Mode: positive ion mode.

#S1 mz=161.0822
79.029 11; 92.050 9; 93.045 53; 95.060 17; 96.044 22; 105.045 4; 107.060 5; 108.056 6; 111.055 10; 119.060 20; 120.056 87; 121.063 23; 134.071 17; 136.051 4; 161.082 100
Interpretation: The ion is C8H9N4+. RT 0.4 min.
Peaks: 161.082 precursor; 134.071 C7H8N3+ (loss of HCN); 121.063 C6H7N3+•; 120.056 C6H6N3+ (loss of C2H3N); 119.060 C7H7N2+ (loss of CH2N2); 108.056 C5H6N3+ (loss of C3H3N); 107.060 C6H7N2+ (loss of C2H2N2); 105.045 C6H5N2+ (loss of C2H4N2); 95.060 C5H7N2+ (loss of C3H2N2); 93.045 C5H5N2+ (loss of C3H4N2); 92.050 C6H6N+ (loss of C2H3N3); 79.029 C4H3N2+ (loss of C4H6N2)

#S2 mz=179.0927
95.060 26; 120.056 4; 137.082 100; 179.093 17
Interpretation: The ion is C8H11N4O+. RT 0.5 min.
Peaks: 179.093 precursor; 137.082 C6H9N4+ (loss of C2H2O); 120.056 C6H6N3+ (loss of C2H5NO); 95.060 C5H7N2+ (loss of C3H4N2O)

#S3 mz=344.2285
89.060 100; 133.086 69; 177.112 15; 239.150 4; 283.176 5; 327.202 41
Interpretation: Best structure, with high confidence: heptaethylene glycol, OCCOCCOCCOCCOCCOCCOCCO (C14H30O8, [M+NH4]+). RT 3.2 min.
Candidates for C14H30O8 [M+NH4]+, with the chance of each: heptaethylene glycol, OCCOCCOCCOCCOCCOCCOCCO: 0.96; none of these: 0.04
Peaks: 327.202 C14H31O8+ (loss of NH3); 283.176 C12H27O7+ (piece *OCCOCCOCCOCCOCCOCCO); 239.150 C10H23O6+ (piece *OCCOCCOCCOCCOCCO); 177.112 C8H17O4+ (piece *CCOCCOCCOCCO); 133.086 C6H13O3+ (piece *CCOCCOCCO); 89.060 C4H9O2+ (piece *CCOCCO)

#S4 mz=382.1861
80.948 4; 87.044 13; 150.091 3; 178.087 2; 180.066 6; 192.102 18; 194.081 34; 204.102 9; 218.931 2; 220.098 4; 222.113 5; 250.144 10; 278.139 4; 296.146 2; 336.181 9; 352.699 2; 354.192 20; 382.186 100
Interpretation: The ion is C19H28NO7+. RT 6.5 min.
Peaks: 382.186 precursor; 354.192 C18H28NO6+ (loss of CO); 336.181 C18H26NO5+ (loss of CH2O2); 278.139 C15H20NO4+; 250.144 C14H20NO3+; 222.113 C12H16NO3+; 220.098 C12H14NO3+; 204.102 C12H14NO2+; 194.081 C10H12NO3+; 192.102 C11H14NO2+; 180.066 C9H10NO3+; 178.087 C10H12NO2+; 150.091 C9H12NO+; 87.044 C4H7O2+

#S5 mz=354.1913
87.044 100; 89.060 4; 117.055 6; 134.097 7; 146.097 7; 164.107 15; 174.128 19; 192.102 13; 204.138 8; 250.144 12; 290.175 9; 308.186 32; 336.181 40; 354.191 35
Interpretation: Ion C18H28NO6+, likely [M+H]+ of C18H27NO6; structure open. RT 7.0 min.
Peaks: 354.191 precursor; 336.181 C18H26NO5+ (loss of H2O); 308.186 C17H26NO4+ (loss of CH2O2); 290.175 C17H24NO3+ (loss of CH2O2 + H2O); 250.144 C14H20NO3+; 204.138 C13H18NO+; 192.102 C11H14NO2+; 174.128 C12H16N+; 164.107 C10H14NO+; 146.097 C10H12N+; 134.097 C9H12N+; 117.055 C5H9O3+; 89.060 C4H9O2+; 87.044 C4H7O2+

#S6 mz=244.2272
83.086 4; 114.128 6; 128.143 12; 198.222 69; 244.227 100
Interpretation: Ion C14H30NO2+, likely [M+H]+ of C14H29NO2; structure open. RT 7.1 min.
Peaks: 244.227 precursor; 198.222 C13H28N+ (loss of CH2O2); 128.143 C8H18N+; 114.128 C7H16N+; 83.086 C6H11+

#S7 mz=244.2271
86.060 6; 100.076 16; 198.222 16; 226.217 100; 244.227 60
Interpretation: Ion C14H30NO2+, likely [M+H]+ of C14H29NO2; structure open. RT 7.6 min.
Peaks: 244.227 precursor; 226.217 C14H28NO+ (loss of H2O); 198.222 C13H28N+ (loss of CH2O2); 100.076 C5H10NO+; 86.060 C4H8NO+

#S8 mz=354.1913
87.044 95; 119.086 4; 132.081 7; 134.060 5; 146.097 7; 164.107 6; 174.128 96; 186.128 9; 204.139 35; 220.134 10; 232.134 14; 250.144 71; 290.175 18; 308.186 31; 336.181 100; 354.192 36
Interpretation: Ion C18H28NO6+, likely [M+H]+ of C18H27NO6; structure open. RT 7.8 min.
Peaks: 354.192 precursor; 336.181 C18H26NO5+ (loss of H2O); 308.186 C17H26NO4+ (loss of CH2O2); 290.175 C17H24NO3+ (loss of CH2O2 + H2O); 250.144 C14H20NO3+; 232.134 C14H18NO2+; 220.134 C13H18NO2+; 204.139 C13H18NO+; 186.128 C13H16N+; 174.128 C12H16N+; 164.107 C10H14NO+; 146.097 C10H12N+; 134.060 C8H8NO+; 132.081 C9H10N+; 119.086 C9H11+; 87.044 C4H7O2+

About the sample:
Mass spectrometer: Q Exactive
Study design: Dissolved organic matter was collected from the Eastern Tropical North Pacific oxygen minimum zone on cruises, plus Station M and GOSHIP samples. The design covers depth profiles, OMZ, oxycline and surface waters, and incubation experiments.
Run type: blank
Method: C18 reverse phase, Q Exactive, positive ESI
Study: Lab ETNP 2017 and 2018
Tags: DOM, marine metabolomes
Repository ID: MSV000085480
